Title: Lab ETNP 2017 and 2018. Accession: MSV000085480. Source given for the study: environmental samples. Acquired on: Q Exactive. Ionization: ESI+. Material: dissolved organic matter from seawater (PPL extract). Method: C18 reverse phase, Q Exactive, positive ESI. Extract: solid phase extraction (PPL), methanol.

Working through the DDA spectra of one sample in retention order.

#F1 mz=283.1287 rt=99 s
124.0761 321 C7H10NO+
148.0751 164 C9H10NO+
178.0859 229 C10H12NO2+
180.0651 190 C9H10NO3+
195.0770 514 C9H11N2O3+
209.0919 165 C10H13N2O3+
219.1131 557 C12H15N2O2+
220.0976 433 C12H14NO3+
223.1089 214
229.0969 459 C13H13N2O2+
233.0921 194 C12H13N2O3+
237.0871 538 C11H13N2O4+
237.1232 973 C12H17N2O3+
238.1080 438 C12H16NO4+
247.1094 666
248.0925 477 C13H14NO4+
265.0835 215
265.1183 2086 C13H17N2O4+
265.1560 400
266.0637 169
266.1026 600 C13H16NO5+
283.1303 10000 C13H19N2O5+ (precursor)
-> Ion formula C13H19N2O5+; adduct and structure open.

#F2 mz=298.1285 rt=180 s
119.0858 435 C9H11+
147.0804 639 C10H11O+
165.0911 1018 C10H13O2+
174.0905 482 C11H12NO+
175.0756 1328 C11H11O2+
178.0859 430 C10H12NO2+
192.1019 1176 C11H14NO2+
202.0863 525 C12H12NO2+
207.1018 1317 C12H15O3+
208.1333 1500 C12H18NO2+
220.0971 589 C12H14NO3+
224.1284 3381 C12H18NO3+
234.1123 619 C13H16NO3+
238.1075 1628 C12H16NO4+
252.1234 3289 C13H18NO4+
252.1597 1294
262.1061 441
280.0826 656
280.1182 1326 C14H18NO5+
280.1554 504
280.1913 419
298.1289 10000 C14H20NO6+ (precursor)
-> C14H20NO6+; most likely C14H19NO6 as [M+H]+. No structure assigned. Likely class: Carboxylic acids and derivatives.

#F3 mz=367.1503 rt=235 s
136.0757 1637 C8H10NO+
164.0706 5559 C9H10NO2+
173.0959 1792 C12H13O+
201.0909 2335 C13H13O2+
215.1067 2226 C14H15O2+
229.0848 1968
243.0997 2222
257.1151 1724
271.0977 1803 C16H15O4+
275.0988 1719
289.1141 2874
303.1254 2588
307.1274 2636
317.1118 3433
321.1400 2251
331.1204 2221
335.1228 8947 C16H19N2O6+
335.1600 1870
349.1363 6297
349.1757 2769
350.1251 2880
367.1478 10000 C17H23N2O7+ (precursor)
-> Ion formula C17H23N2O7+; adduct and structure open.

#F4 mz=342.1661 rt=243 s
83.0493 1466 C5H7O+
84.0809 1691 C5H10N+
126.0913 1609 C7H12NO+
182.1290 1887 C9H16N3O+
183.0766 1458 C8H11N2O3+
225.0877 1270 C10H13N2O4+
232.1091 1909 C14H16O3+•
251.1038 2152
261.1121 1617
264.0959 1255
264.1328 2325
265.1190 2089 C13H17N2O4+
274.1173 1304
279.1228 2041
282.1443 6152 C13H20N3O4+
289.1068 1710
300.1548 2837 C13H22N3O5+
306.1413 1322
307.1173 3176
324.1541 6772 C15H22N3O5+
325.1275 3813
342.1667 10000 C15H24N3O6+ (precursor)
-> Best ion formula, uncertain: C15H24N3O6+.

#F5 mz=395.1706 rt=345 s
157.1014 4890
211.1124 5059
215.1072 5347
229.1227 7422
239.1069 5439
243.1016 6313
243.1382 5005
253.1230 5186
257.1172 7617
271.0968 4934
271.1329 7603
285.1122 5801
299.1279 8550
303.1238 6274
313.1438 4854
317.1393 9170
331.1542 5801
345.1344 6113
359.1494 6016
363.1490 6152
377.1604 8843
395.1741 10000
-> Unassigned.

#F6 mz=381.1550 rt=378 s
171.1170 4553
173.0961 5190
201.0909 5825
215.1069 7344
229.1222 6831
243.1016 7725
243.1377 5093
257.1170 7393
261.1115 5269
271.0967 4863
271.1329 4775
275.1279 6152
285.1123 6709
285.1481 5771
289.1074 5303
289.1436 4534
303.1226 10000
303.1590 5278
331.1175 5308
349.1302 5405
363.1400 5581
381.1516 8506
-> Unassigned.

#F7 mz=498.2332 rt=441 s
109.0649 3940 C7H9O+
151.0757 3818 C9H11O2+
241.1237 4158
283.1328 5068
297.1482 4631
311.1271 5273
325.1431 5605
329.1381 4824
339.1597 3875 C21H23O4+
343.1537 6709
353.1384 6079 C21H21O5+
357.1336 4412
357.1703 5332 C21H25O5+
371.1490 7539 C21H23O6+
385.1646 8550 C22H25O6+
389.1601 5967 C21H25O7+
403.1760 7598 C22H27O7+
413.1531 5820
431.1695 10000 C23H27O8+
449.1851 9385
463.1970 8232 C24H31O9+
481.2153 3997
-> C24H36NO10+; most likely C24H32O10 as [M+NH4]+. No structure assigned.

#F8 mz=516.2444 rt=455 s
123.0802 3955 C8H11O+
167.0711 3823 C9H11O3+
181.0857 4351 C10H13O3+
243.0137 7852 C9H7O8+
269.1178 3862 C17H17O3+
285.0244 5264 C11H9O9+
301.1433 4229
311.1274 4470
315.1223 3772
329.1380 5327
343.1544 4583
357.1332 4929
371.1478 4900 C21H23O6+
375.1411 3896
389.1621 5786
403.1773 7314
407.1720 4802
421.1915 5815
431.1665 5493
449.1812 10000 C23H29O9+
467.2006 4058
481.2116 4934
-> Ion formula C24H38NO11+; adduct and structure open. This ion alone may not settle the call.

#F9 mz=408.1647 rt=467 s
267.0650 749
271.0963 8691 C16H15O4+
295.0599 692 C17H11O5+
299.0913 1351 C17H15O5+
313.1431 238
327.0862 2142 C18H15O6+
331.1174 10000 C18H19O6+
345.1701 214
359.1120 212
373.1643 295
391.1748 369
-> C20H26NO8+; most likely C20H22O8 as [M+NH4]+. No structure assigned.

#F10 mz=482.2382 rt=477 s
161.0960 5142 C11H13O+
255.1376 4441 C17H19O2+
267.1372 4707
281.1527 4700
285.1475 4570 C18H21O3+
309.1480 5444
327.1215 4312
327.1595 5815
337.1429 4253 C21H21O4+
341.1436 4302
341.1712 4680
355.1543 7734 C21H23O5+
369.1695 9092 C22H25O5+
387.1403 4382
387.1815 8936 C22H27O6+
397.1607 4624
415.1752 9092 C23H27O7+
419.2094 5151
433.1437 4658
433.1924 7236
447.1996 10000 C24H31O8+
465.2174 6650
-> C24H36NO9+; most likely C24H32O9 as [M+NH4]+. No structure assigned.

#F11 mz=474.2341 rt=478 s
109.0648 4810 C7H9O+
181.0860 4905 C10H13O3+
227.1083 4734
245.1160 5215
255.1020 4946 C16H15O3+
269.1167 6265
287.1274 7373
301.1432 5273
315.1225 7739
319.1547 5142
329.1383 7148 C19H21O5+
333.1335 6758
347.1494 10000 C19H23O6+
361.1651 5039 C20H25O6+
365.1606 6431 C19H25O7+
375.1426 7500 C20H23O7+
379.1774 7427
389.1566 5698
393.1556 5483 C20H25O8+
407.1708 9531 C21H27O8+
425.1833 9604
439.2042 5947
-> C22H36NO10+; most likely C22H32O10 as [M+NH4]+. No structure assigned.

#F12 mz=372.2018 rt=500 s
147.1170 1313 C11H15+
175.1118 1619 C12H15O+
193.1222 1984 C12H17O2+
203.1065 1298 C13H15O2+
207.1377 1032 C13H19O2+
217.1225 2328
221.1170 1603 C13H17O3+
235.1328 1609 C14H19O3+
245.1173 1924 C15H17O3+
249.1485 2032 C15H21O3+
253.1434 6108 C14H21O4+
259.1325 1283 C16H19O3+
263.1276 2297 C15H19O4+
277.1432 5464 C16H21O4+
291.1223 1014 C16H19O5+
295.1537 2881 C16H23O5+
305.1380 3408 C17H21O5+
309.1693 3376 C17H25O5+
323.1487 10000 C17H23O6+
337.1646 2361 C18H25O6+
341.1595 4199 C17H25O7+
355.1754 3911 C18H27O7+
-> C18H30NO7+; most likely C18H26O7 as [M+NH4]+. No structure assigned.

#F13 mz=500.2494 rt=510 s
109.0651 4956 C7H9O+
163.0760 5117 C10H11O2+
167.0706 4812 C9H11O3+
223.1318 5645
241.1218 4387 C16H17O2+
245.1162 4692 C15H17O3+
267.1377 5068 C18H19O2+
295.1322 4888
299.1269 5195
313.1420 6323
331.1539 4583
341.1384 5840
345.1703 4729
355.1540 5176 C21H23O5+
373.1643 7095 C21H25O6+
391.1777 6084
401.1567 5713
405.1938 6001
415.1675 4526
433.1854 10000 C23H29O8+
451.2015 7490
465.2133 6616 C24H33O9+
-> C24H38NO10+; most likely C24H34O10 as [M+NH4]+. No structure assigned.

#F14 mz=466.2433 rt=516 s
145.1007 4106 C11H13+
269.1533 3889 C18H21O2+
283.1325 3433
293.1535 3389
297.1487 3962
311.1638 6475
321.1476 3596 C21H21O3+
325.1796 4968 C21H25O3+
329.1745 3540 C20H25O4+
339.1590 4993 C21H23O4+
343.1908 3809 C21H27O4+
353.1750 4058 C22H25O4+
357.1689 4243 C21H25O5+
371.1471 3206
371.1854 8975 C22H27O5+
381.1686 3315 C23H25O5+
389.2005 4023
399.1800 8608 C23H27O6+
413.1939 4136
417.1955 8984
431.2064 10000 C24H31O7+
449.2252 6436
-> C24H36NO8+; most likely C24H32O8 as [M+NH4]+. No structure assigned.

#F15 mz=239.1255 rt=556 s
81.0699 482 C6H9+
105.0697 614 C8H9+
107.0856 485 C8H11+
109.0650 507 C7H9O+
109.1014 523 C8H13+
119.0855 1055 C9H11+
121.1011 627 C9H13+
133.1016 906 C10H13+
137.0959 552 C9H13O+
147.0808 791 C10H11O+
151.0394 529
151.1118 442 C10H15O+
161.0963 865 C11H13O+
161.1322 1006
165.0914 1162 C10H13O2+
165.1277 415 C11H17O+
179.1066 1962 C11H15O2+
189.1275 507
207.1011 1388
207.1380 961
225.0545 946
239.1255 10000 C11H20NaO4+ (precursor)
-> C11H20NaO4+; most likely C11H20O4 as [M+Na]+. No structure assigned.

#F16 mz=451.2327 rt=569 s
81.0701 7626 C6H9+
93.0699 7267 C7H9+
105.0700 6397 C8H9+
107.0857 7903 C8H11+
109.0647 7321 C7H9O+
109.1013 5757 C8H13+
119.0855 8230 C9H11+
121.1011 5760 C9H13+
123.0805 5952 C8H11O+
133.1008 6258 C10H13+
149.0964 6251 C10H13O+
171.1164 7033 C13H15+
173.0961 6038 C12H13O+
225.1279 6002 C16H17O+
229.1228 6713 C15H17O2+
281.1533 7050
299.1639 5782 C19H23O3+
341.1753 7079 C21H25O4+
373.2023 6777 C22H29O5+
401.1953 6411 C23H29O6+
433.2233 8785 C24H33O7+
451.2351 10000 C24H35O8+ (precursor)
-> C24H35O8+; most likely C24H34O8 as [M+H]+. No structure assigned.
Ranked candidates for C24H34O8 [M+H]+: COC1=CC(C)C2CC3OC(=O)CC4(O)C(C)C(OC)C(OC(C)=O)C(C2(C)C1=O)C34C (in silico), p=0.12 | Nigakilactone E, COC1=CC(C)C2CC3OC(=O)CC4C(C)(O)C(OC)C(OC(C)=O)C(C2(C)C1=O)C34C, p=0.05 | something else, p=0.83

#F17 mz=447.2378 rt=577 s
93.0699 4152 C7H9+
105.0700 4460 C8H9+
107.0855 5532 C8H11+
109.0649 5189 C7H9O+
119.0857 5347 C9H11+
121.1011 5479 C9H13+
123.0807 5101 C8H11O+
133.1013 4143 C10H13+
135.0805 10000 C9H11O+
145.1014 5312 C11H13+
159.1170 4279 C12H15+
161.0963 5224 C11H13O+
171.1166 4640 C13H15+
173.0966 4754 C12H13O+
173.1327 4657 C13H17+
199.1122 4187 C14H15O+
351.1952 4137 C23H27O3+
367.3318 4723
369.2086 4679
387.2206 4846
429.2298 5325
447.2430 8374 C25H35O7+ (precursor)
-> Ion formula C25H35O7+; adduct and structure open.
Ranked candidates for C25H34O7 [M+H]+: Atranone U, COC1(C)OC2C(C)=CCC3=C(C(C)C)C(O)C(=O)OC3(C)CCC(C)=C3OC(=O)C1C32, p=0.07 | Atranone B, COC1=C(C(C)C)C2CC=C(C)C3OC(C)(O)C4C(=O)OC(=C(C)CCC2(C)OC1=O)C34, p=0.07 | C=C1C2CCC3(C)C(C(C)=O)OC(=O)CC13OC1CC(=O)C(C)(C)C(CC(=O)OC)C12C, p=0.06 | something else, p=0.80

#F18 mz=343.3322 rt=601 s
88.0758 253
95.0855 271
107.0854 203
209.1324 202
223.1477 232
251.1437 219
265.1582 325
269.1540 249
282.2788 10000 C18H36NO+
283.1323 233
283.1683 408
311.1637 353
326.3052 1527 C20H40NO2+
343.3319 2404 C20H43N2O2+ (precursor)
-> C20H43N2O2+; most likely C20H42N2O2 as [M+H]+. No structure assigned.

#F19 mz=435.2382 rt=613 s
81.0700 4133 C6H9+
93.0702 2866 C7H9+
95.0856 4377 C7H11+
105.0700 3599 C8H9+
107.0856 3599 C8H11+
109.0649 4819 C7H9O+
119.0856 3545 C9H11+
133.1014 3181 C10H13+
141.0912 3889 C8H13O2+
145.1014 3101 C11H13+
147.0805 3149 C10H11O+
161.0965 4949 C11H13O+
171.1166 3440 C13H15+
173.0966 3459 C12H13O+
189.1277 3262 C13H17O+
275.1637 4963 C17H23O3+
297.1853 2925 C20H25O2+
357.2060 4072 C22H29O4+
375.2161 2871 C22H31O5+
385.1984 4216
403.2131 3054 C23H31O6+
435.2403 10000 C24H35O7+ (precursor)
-> Ion formula C24H35O7+; adduct and structure open.

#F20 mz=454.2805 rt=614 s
93.0699 3286 C7H9+
95.0856 2233 C7H11+
105.0701 1908 C8H9+
107.0856 10000 C8H11+
109.0648 1945 C7H9O+
119.0856 3894 C9H11+
121.1010 3101 C9H13+
123.0805 1774 C8H11O+
131.0854 1830 C10H11+
133.1011 4082 C10H13+
135.0805 2683 C9H11O+
137.0962 3352 C9H13O+
145.1009 1637 C11H13+
149.0963 3003 C10H13O+
153.0911 2510 C9H13O2+
161.0963 2047 C11H13O+
165.0913 2141 C10H13O2+
167.1069 6069 C10H15O2+
363.2172 2240 C21H31O5+
387.2202 1941
405.2312 2507
437.2552 1888 C24H37O7+
-> C24H40NO7+; most likely C24H36O7 as [M+NH4]+. No structure assigned.
